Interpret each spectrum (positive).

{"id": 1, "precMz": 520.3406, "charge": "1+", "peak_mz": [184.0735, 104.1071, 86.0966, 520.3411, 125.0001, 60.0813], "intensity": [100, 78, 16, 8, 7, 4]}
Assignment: Fragments are those of a lysophosphatidylcholine. Mass fits LPC 18:2, C26H50NO7P, as [M+H]+. The chain is known only by its carbons and double bonds. RT 655 s.
Peak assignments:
  520.3411 C26H51NO7P+ (precursor)
  184.0735 C5H15NO4P+
  125.0001 C2H6O4P+
  104.1071 C5H14NO+
  86.0966 C5H12N+

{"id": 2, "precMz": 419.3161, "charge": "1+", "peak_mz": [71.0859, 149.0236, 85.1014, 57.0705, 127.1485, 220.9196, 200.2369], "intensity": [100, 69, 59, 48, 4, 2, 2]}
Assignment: Formula C26H42O4 ([M+H]+), rings plus double bonds: 6. No structure assigned. RT 659 s.
Peak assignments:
  149.0236 C8H5O3+
  85.1014 C6H13+
  71.0859 C5H11+
  57.0705 C4H9+

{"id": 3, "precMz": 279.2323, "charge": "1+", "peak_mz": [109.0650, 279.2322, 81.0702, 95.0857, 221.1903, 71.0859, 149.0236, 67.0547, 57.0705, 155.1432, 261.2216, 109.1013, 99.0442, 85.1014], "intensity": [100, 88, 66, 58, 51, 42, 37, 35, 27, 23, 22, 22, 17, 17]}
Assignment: The ion is C18H31O2+. RT 681 s.
Peak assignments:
  279.2322 C18H31O2+ (precursor)
  261.2216 C18H29O+ (H2O lost)
  221.1903 C15H25O+ (C3H6O lost)
  155.1432 C10H19O+
  109.1013 C8H13+
  109.0650 C7H9O+
  99.0442 C5H7O2+
  95.0857 C7H11+
  85.1014 C6H13+
  81.0702 C6H9+
  71.0859 C5H11+
  67.0547 C5H7+
  57.0705 C4H9+

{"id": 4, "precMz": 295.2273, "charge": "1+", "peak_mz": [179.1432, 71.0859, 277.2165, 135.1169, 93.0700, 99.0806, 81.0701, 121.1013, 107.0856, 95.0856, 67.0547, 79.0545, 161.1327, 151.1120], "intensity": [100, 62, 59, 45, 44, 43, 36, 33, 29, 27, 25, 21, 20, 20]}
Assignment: C18H30O3, seen as [M+H]+: FA 18:3;O. Class: fatty acid. RT 670 s.
Peak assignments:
  277.2165 C18H29O2+ (H2O lost)
  179.1432 C12H19O+
  161.1327 C12H17+
  151.1120 C10H15O+
  135.1169 C10H15+
  121.1013 C9H13+
  107.0856 C8H11+
  99.0806 C6H11O+
  95.0856 C7H11+
  93.0700 C7H9+
  81.0701 C6H9+
  79.0545 C6H7+
  71.0859 C5H11+
  67.0547 C5H7+

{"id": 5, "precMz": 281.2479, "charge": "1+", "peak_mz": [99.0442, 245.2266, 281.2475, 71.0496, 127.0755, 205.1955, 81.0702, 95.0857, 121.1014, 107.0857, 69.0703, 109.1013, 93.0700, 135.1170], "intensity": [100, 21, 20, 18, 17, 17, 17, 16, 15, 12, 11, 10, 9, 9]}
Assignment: The ion is C18H33O2+. RT 678 s.
Possible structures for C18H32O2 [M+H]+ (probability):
  octadec-9-ene-2,5-dione, CCCCCCCCC=CCCCC(=O)CCC(C)=O, p=0.06
  something else, p=0.94
Peak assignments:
  281.2475 C18H33O2+ (precursor)
  245.2266 C18H29+ (2 H2O lost)
  205.1955 C15H25+ (C3H8O2 lost)
  135.1170 C10H15+
  127.0755 C7H11O2+
  121.1014 C9H13+
  109.1013 C8H13+
  107.0857 C8H11+
  99.0442 C5H7O2+
  95.0857 C7H11+
  93.0700 C7H9+
  81.0702 C6H9+
  71.0496 C4H7O+
  69.0703 C5H9+

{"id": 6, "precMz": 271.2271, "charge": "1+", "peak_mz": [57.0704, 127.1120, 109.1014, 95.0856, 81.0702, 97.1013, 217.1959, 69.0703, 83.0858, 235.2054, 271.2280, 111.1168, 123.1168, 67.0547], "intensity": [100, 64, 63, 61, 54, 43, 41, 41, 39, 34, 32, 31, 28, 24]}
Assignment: Level 3: related to the [M+H-H2O]+ ion of 9,10-Dihydroxystearic acid, CCCCCCCCC(O)C(O)CCCCCCCC(=O)O, with -C2H4 (-28.0313 Da). Ion formula C16H31O3+. The formula is firmer than the structure. RT 670 s.
Peak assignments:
  271.2280 C16H31O3+ (precursor)
  235.2054 C16H27O+ (2 H2O lost)
  217.1959 C16H25+ (3 H2O lost)
  127.1120 C8H15O+
  123.1168 C9H15+
  111.1168 C8H15+
  109.1014 C8H13+
  97.1013 C7H13+
  95.0856 C7H11+
  83.0858 C6H11+
  81.0702 C6H9+
  69.0703 C5H9+
  67.0547 C5H7+
  57.0704 C4H9+

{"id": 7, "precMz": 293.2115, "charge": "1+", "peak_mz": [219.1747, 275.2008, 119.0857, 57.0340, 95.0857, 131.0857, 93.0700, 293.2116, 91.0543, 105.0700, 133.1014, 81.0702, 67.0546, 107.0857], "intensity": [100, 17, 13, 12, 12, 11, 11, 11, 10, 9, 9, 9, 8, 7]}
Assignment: The ion is C18H29O3+. RT 656 s.
Peak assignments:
  293.2116 C18H29O3+ (precursor)
  275.2008 C18H27O2+ (H2O lost)
  219.1747 C15H23O+ (C3H6O2 lost)
  133.1014 C10H13+
  131.0857 C10H11+
  119.0857 C9H11+
  107.0857 C8H11+
  105.0700 C8H9+
  95.0857 C7H11+
  93.0700 C7H9+
  91.0543 C7H7+
  81.0702 C6H9+
  67.0546 C5H7+
  57.0340 C3H5O+

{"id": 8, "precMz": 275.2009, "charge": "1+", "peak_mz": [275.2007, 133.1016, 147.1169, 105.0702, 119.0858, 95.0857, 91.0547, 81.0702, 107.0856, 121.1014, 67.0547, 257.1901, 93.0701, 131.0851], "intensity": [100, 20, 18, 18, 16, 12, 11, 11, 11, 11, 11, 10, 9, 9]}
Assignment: The ion is C18H27O2+. Class: Fatty Acyls. RT 662 s.
Peak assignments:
  275.2007 C18H27O2+ (precursor)
  257.1901 C18H25O+ (H2O lost)
  147.1169 C11H15+
  133.1016 C10H13+
  131.0851 C10H11+
  121.1014 C9H13+
  119.0858 C9H11+
  107.0856 C8H11+
  105.0702 C8H9+
  95.0857 C7H11+
  93.0701 C7H9+
  91.0547 C7H7+
  81.0702 C6H9+
  67.0547 C5H7+

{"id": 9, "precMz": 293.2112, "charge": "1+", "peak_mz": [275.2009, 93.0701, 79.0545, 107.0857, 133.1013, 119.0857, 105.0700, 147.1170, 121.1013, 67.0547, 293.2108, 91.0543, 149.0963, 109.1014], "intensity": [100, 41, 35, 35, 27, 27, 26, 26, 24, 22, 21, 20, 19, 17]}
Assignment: The ion is C18H29O3+. Class: Fatty Acyls. RT 662 s.
Peak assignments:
  293.2108 C18H29O3+ (precursor)
  275.2009 C18H27O2+ (H2O lost)
  149.0963 C10H13O+
  147.1170 C11H15+
  133.1013 C10H13+
  121.1013 C9H13+
  119.0857 C9H11+
  109.1014 C8H13+
  107.0857 C8H11+
  105.0700 C8H9+
  93.0701 C7H9+
  91.0543 C7H7+
  79.0545 C6H7+
  67.0547 C5H7+

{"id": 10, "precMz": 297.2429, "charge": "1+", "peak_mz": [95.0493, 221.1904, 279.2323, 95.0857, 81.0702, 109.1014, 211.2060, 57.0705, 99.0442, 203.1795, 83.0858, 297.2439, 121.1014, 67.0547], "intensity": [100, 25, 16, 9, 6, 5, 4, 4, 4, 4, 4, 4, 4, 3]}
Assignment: The ion is C18H33O3+. RT 687 s.
Peak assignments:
  297.2439 C18H33O3+ (precursor)
  279.2323 C18H31O2+ (H2O lost)
  221.1904 C15H25O+ (C3H8O2 lost)
  211.2060 C14H27O+ (C4H6O2 lost)
  109.1014 C8H13+
  99.0442 C5H7O2+
  95.0857 C7H11+
  95.0493 C6H7O+
  81.0702 C6H9+
  57.0705 C4H9+

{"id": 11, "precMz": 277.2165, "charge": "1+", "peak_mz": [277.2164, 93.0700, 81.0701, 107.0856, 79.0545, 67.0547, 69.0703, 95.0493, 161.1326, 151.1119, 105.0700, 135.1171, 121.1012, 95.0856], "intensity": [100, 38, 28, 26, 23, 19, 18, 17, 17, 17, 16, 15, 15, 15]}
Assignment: The ion is C18H29O2+. RT 675 s.
Peak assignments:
  277.2164 C18H29O2+ (precursor)
  161.1326 C12H17+
  151.1119 C10H15O+
  135.1171 C10H15+
  121.1012 C9H13+
  107.0856 C8H11+
  105.0700 C8H9+
  95.0856 C7H11+
  95.0493 C6H7O+
  93.0700 C7H9+
  81.0701 C6H9+
  79.0545 C6H7+
  69.0703 C5H9+
  67.0547 C5H7+

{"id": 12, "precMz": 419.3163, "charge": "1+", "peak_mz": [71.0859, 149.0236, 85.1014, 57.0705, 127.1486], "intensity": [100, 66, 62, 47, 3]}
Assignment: C26H43O4+ fits the precursor and fragments; [M+H]+ of C26H42O4. Structure not assigned. RT 691 s.
Peak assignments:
  149.0236 C8H5O3+
  85.1014 C6H13+
  71.0859 C5H11+
  57.0705 C4H9+

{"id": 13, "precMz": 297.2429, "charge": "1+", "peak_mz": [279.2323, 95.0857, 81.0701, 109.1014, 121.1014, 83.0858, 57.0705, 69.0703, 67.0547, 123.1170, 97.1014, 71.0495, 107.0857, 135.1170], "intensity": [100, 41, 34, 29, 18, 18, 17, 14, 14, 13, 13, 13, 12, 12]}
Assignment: The ion is C18H33O3+. RT 669 s.
Peak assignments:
  279.2323 C18H31O2+ (H2O lost)
  135.1170 C10H15+
  123.1170 C9H15+
  121.1014 C9H13+
  109.1014 C8H13+
  107.0857 C8H11+
  97.1014 C7H13+
  95.0857 C7H11+
  83.0858 C6H11+
  81.0701 C6H9+
  71.0495 C4H7O+
  69.0703 C5H9+
  67.0547 C5H7+
  57.0705 C4H9+

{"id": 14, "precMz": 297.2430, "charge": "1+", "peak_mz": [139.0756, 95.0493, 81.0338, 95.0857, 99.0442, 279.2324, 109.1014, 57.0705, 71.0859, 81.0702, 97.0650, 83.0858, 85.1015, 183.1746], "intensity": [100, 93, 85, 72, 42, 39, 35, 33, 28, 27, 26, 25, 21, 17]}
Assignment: The ion is C18H33O3+. RT 692 s.
Peak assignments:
  279.2324 C18H31O2+ (H2O lost)
  183.1746 C12H23O+
  139.0756 C8H11O2+
  109.1014 C8H13+
  99.0442 C5H7O2+
  97.0650 C6H9O+
  95.0857 C7H11+
  95.0493 C6H7O+
  85.1015 C6H13+
  83.0858 C6H11+
  81.0702 C6H9+
  81.0338 C5H5O+
  71.0859 C5H11+
  57.0705 C4H9+

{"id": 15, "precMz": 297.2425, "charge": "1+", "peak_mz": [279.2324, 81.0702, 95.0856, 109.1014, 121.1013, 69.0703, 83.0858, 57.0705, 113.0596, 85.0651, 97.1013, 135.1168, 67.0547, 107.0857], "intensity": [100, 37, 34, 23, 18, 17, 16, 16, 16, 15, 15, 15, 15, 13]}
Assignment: The ion is C18H33O3+. RT 663 s.
Peak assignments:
  279.2324 C18H31O2+ (H2O lost)
  135.1168 C10H15+
  121.1013 C9H13+
  113.0596 C6H9O2+
  109.1014 C8H13+
  107.0857 C8H11+
  97.1013 C7H13+
  95.0856 C7H11+
  85.0651 C5H9O+
  83.0858 C6H11+
  81.0702 C6H9+
  69.0703 C5H9+
  67.0547 C5H7+
  57.0705 C4H9+

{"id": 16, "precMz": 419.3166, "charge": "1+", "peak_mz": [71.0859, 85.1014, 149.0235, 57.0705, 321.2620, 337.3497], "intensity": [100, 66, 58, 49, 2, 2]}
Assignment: C26H43O4+ fits the precursor and fragments; [M+H]+ of C26H42O4. Structure not assigned. RT 669 s.
Peak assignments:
  149.0235 C8H5O3+
  85.1014 C6H13+
  71.0859 C5H11+
  57.0705 C4H9+

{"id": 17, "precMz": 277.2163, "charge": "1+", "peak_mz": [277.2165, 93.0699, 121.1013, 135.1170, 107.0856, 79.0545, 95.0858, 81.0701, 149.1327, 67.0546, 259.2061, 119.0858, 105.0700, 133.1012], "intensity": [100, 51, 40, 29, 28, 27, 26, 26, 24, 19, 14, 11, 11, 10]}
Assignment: The ion is C18H29O2+. RT 654 s.
Peak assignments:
  277.2165 C18H29O2+ (precursor)
  259.2061 C18H27O+ (H2O lost)
  149.1327 C11H17+
  135.1170 C10H15+
  133.1012 C10H13+
  121.1013 C9H13+
  119.0858 C9H11+
  107.0856 C8H11+
  105.0700 C8H9+
  95.0858 C7H11+
  93.0699 C7H9+
  81.0701 C6H9+
  79.0545 C6H7+
  67.0546 C5H7+

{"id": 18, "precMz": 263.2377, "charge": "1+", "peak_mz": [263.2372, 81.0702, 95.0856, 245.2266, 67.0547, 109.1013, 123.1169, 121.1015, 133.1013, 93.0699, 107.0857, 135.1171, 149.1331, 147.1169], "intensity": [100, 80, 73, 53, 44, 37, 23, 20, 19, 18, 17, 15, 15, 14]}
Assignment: The ion is C18H31O+. Class: Fatty Acyls. RT 660 s.
Peak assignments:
  263.2372 C18H31O+ (precursor)
  245.2266 C18H29+ (H2O lost)
  149.1331 C11H17+
  147.1169 C11H15+
  135.1171 C10H15+
  133.1013 C10H13+
  123.1169 C9H15+
  121.1015 C9H13+
  109.1013 C8H13+
  107.0857 C8H11+
  95.0856 C7H11+
  93.0699 C7H9+
  81.0702 C6H9+
  67.0547 C5H7+

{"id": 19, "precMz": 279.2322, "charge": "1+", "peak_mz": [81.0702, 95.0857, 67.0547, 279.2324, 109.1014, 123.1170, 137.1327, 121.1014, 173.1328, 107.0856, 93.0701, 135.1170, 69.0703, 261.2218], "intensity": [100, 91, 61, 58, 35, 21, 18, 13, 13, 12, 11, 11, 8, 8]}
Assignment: The ion is C18H31O2+. Class: Fatty Acyls. RT 667 s.
Peak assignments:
  279.2324 C18H31O2+ (precursor)
  261.2218 C18H29O+ (H2O lost)
  137.1327 C10H17+
  135.1170 C10H15+
  123.1170 C9H15+
  121.1014 C9H13+
  109.1014 C8H13+
  107.0856 C8H11+
  95.0857 C7H11+
  93.0701 C7H9+
  81.0702 C6H9+
  69.0703 C5H9+
  67.0547 C5H7+

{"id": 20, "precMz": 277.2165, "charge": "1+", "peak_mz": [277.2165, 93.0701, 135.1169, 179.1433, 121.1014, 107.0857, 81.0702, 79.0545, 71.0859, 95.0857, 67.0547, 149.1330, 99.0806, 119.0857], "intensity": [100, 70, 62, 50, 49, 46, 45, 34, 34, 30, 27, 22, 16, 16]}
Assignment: The ion is C18H29O2+. May be an in-source fragment. RT 669 s.
Peak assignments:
  277.2165 C18H29O2+ (precursor)
  179.1433 C12H19O+ (C6H10O lost)
  149.1330 C11H17+
  135.1169 C10H15+
  121.1014 C9H13+
  119.0857 C9H11+
  107.0857 C8H11+
  99.0806 C6H11O+
  95.0857 C7H11+
  93.0701 C7H9+
  81.0702 C6H9+
  79.0545 C6H7+
  71.0859 C5H11+
  67.0547 C5H7+

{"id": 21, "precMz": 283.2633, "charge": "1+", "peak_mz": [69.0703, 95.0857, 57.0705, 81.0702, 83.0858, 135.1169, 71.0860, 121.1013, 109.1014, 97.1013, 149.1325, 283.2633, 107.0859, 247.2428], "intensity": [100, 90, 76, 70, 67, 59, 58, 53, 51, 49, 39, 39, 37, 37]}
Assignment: Likely formula C18H34O2 ([M+H]+, ion C18H35O2+). RT 688 s.
Peak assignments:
  283.2633 C18H35O2+ (precursor)
  247.2428 C18H31+ (2 H2O lost)
  149.1325 C11H17+
  135.1169 C10H15+
  121.1013 C9H13+
  109.1014 C8H13+
  107.0859 C8H11+
  97.1013 C7H13+
  95.0857 C7H11+
  83.0858 C6H11+
  81.0702 C6H9+
  71.0860 C5H11+
  69.0703 C5H9+
  57.0705 C4H9+

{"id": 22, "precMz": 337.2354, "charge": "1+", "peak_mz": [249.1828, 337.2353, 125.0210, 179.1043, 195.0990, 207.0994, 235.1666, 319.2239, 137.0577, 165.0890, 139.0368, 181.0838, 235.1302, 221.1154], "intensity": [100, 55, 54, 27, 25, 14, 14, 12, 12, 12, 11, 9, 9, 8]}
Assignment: The ion is C18H34NaO4+. Another ion of the same compound would help confirm this. RT 673 s.
Peak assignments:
  337.2353 C18H34NaO4+ (precursor)
  319.2239 C18H32NaO3+ (H2O lost)
  249.1828 C14H26NaO2+ (C4H8O2 lost)
  235.1666 C13H24NaO2+
  235.1302 C12H20NaO3+
  221.1154 C11H18NaO3+
  207.0994 C10H16NaO3+
  195.0990 C9H16NaO3+
  181.0838 C8H14NaO3+
  179.1043 C9H16NaO2+
  165.0890 C8H14NaO2+
  139.0368 C5H8NaO3+
  137.0577 C6H10NaO2+
  125.0210 C4H6NaO3+

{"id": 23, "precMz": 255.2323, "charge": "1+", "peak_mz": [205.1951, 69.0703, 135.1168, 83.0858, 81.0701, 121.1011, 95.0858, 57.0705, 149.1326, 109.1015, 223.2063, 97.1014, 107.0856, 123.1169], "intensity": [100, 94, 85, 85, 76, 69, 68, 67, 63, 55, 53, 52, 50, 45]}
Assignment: Likely formula C16H30O2 ([M+H]+, ion C16H31O2+). Class: Fatty Acyls. RT 693 s.
Possible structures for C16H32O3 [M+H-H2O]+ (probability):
  methyl 10-hydroxypentadecanoate, CCCCCC(O)CCCCCCCCC(=O)OC, p=0.06
  methyl 8-hydroxypentadecanoate, CCCCCCCC(O)CCCCCCC(=O)OC, p=0.05
  methyl 7-hydroxypentadecanoate, CCCCCCCCC(O)CCCCCC(=O)OC, p=0.05
  methyl 9-hydroxypentadecanoate, CCCCCCC(O)CCCCCCCC(=O)OC, p=0.05
  something else, p=0.79
Peak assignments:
  223.2063 C15H27O+ (CH4O lost)
  205.1951 C15H25+ (CH6O2 lost)
  135.1168 C10H15+
  123.1169 C9H15+
  121.1011 C9H13+
  109.1015 C8H13+
  107.0856 C8H11+
  97.1014 C7H13+
  95.0858 C7H11+
  83.0858 C6H11+
  81.0701 C6H9+
  69.0703 C5H9+
  57.0705 C4H9+

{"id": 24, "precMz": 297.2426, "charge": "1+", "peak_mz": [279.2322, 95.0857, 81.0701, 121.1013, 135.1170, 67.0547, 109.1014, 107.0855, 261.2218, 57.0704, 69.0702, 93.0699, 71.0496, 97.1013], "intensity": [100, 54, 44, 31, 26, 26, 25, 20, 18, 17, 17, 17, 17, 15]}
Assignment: The ion is C18H33O3+. RT 651 s.
Peak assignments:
  279.2322 C18H31O2+ (H2O lost)
  261.2218 C18H29O+ (2 H2O lost)
  135.1170 C10H15+
  121.1013 C9H13+
  109.1014 C8H13+
  107.0855 C8H11+
  97.1013 C7H13+
  95.0857 C7H11+
  93.0699 C7H9+
  81.0701 C6H9+
  71.0496 C4H7O+
  69.0702 C5H9+
  67.0547 C5H7+
  57.0704 C4H9+

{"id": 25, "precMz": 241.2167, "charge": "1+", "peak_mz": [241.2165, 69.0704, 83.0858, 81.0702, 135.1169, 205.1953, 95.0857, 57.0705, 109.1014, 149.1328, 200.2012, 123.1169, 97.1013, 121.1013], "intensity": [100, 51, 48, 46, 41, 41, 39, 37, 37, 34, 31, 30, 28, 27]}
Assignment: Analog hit: 16-hydroxypalmitic acid | O=C(O)CCCCCCCCCCCCCCCO | [M+H-H2O]+ | delta -14.0157 | -CH2. That gives C15H29O2+. RT 659 s.
Peak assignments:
  241.2165 C15H29O2+ (precursor)
  205.1953 C15H25+ (2 H2O lost)
  123.1169 C9H15+
  121.1013 C9H13+
  109.1014 C8H13+
  97.1013 C7H13+
  95.0857 C7H11+
  83.0858 C6H11+
  81.0702 C6H9+
  69.0704 C5H9+
  57.0705 C4H9+

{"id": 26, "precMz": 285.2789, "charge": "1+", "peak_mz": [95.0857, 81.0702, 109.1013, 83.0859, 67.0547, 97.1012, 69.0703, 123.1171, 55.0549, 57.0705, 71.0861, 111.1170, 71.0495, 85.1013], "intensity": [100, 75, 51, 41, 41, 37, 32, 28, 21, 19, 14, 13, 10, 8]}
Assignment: The ion is C18H37O2+. Class: Fatty Acyls. RT 694 s.
Peak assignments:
  123.1171 C9H15+
  111.1170 C8H15+
  109.1013 C8H13+
  97.1012 C7H13+
  95.0857 C7H11+
  85.1013 C6H13+
  83.0859 C6H11+
  81.0702 C6H9+
  71.0861 C5H11+
  71.0495 C4H7O+
  69.0703 C5H9+
  67.0547 C5H7+
  57.0705 C4H9+
  55.0549 C4H7+

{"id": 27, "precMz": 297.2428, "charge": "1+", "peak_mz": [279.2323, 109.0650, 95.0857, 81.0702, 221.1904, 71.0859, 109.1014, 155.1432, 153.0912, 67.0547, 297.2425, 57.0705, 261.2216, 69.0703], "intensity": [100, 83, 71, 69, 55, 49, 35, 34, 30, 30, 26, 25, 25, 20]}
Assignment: The ion is C18H33O3+. RT 681 s.
Peak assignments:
  297.2425 C18H33O3+ (precursor)
  279.2323 C18H31O2+ (H2O lost)
  261.2216 C18H29O+ (2 H2O lost)
  221.1904 C15H25O+ (C3H8O2 lost)
  155.1432 C10H19O+
  153.0912 C9H13O2+
  109.1014 C8H13+
  109.0650 C7H9O+
  95.0857 C7H11+
  81.0702 C6H9+
  71.0859 C5H11+
  69.0703 C5H9+
  67.0547 C5H7+
  57.0705 C4H9+

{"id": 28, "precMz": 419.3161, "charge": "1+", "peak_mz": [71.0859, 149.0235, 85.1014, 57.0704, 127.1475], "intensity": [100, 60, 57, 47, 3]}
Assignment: Ion C26H43O4+; neutral C26H42O4, RDBE 6; structure open. RT 675 s.
Peak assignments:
  149.0235 C8H5O3+
  85.1014 C6H13+
  71.0859 C5H11+
  57.0704 C4H9+

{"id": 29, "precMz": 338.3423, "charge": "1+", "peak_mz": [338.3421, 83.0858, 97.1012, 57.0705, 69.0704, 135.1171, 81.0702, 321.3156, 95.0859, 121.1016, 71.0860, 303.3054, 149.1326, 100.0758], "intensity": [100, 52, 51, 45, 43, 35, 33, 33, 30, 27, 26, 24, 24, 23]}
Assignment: C22H43NO, seen as [M+H]+: FA 22:1 amide. The chain is known only by its carbons and double bonds. Class: fatty acid amide. RT 695 s.
Peak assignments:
  338.3421 C22H44NO+ (precursor)
  321.3156 C22H41O+ (NH3 lost)
  303.3054 C22H39+ (H2O + NH3 lost)
  149.1326 C11H17+
  135.1171 C10H15+
  121.1016 C9H13+
  100.0758 C5H10NO+
  97.1012 C7H13+
  95.0859 C7H11+
  83.0858 C6H11+
  81.0702 C6H9+
  71.0860 C5H11+
  69.0704 C5H9+
  57.0705 C4H9+

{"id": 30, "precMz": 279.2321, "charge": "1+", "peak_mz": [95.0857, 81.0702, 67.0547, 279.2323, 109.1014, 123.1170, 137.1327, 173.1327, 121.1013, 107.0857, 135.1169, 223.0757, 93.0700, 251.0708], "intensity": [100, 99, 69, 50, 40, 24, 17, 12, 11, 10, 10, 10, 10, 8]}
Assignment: The ion is C18H31O2+. Class: Fatty Acyls. RT 661 s.
Peak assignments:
  279.2323 C18H31O2+ (precursor)
  137.1327 C10H17+
  135.1169 C10H15+
  123.1170 C9H15+
  121.1013 C9H13+
  109.1014 C8H13+
  107.0857 C8H11+
  95.0857 C7H11+
  93.0700 C7H9+
  81.0702 C6H9+
  67.0547 C5H7+

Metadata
Mass spectrometer: Q Exactive
Extract: methanol-water 4:1
Material: Burger
Method: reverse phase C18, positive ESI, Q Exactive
Title: Burger ingredients common human diet
Accession: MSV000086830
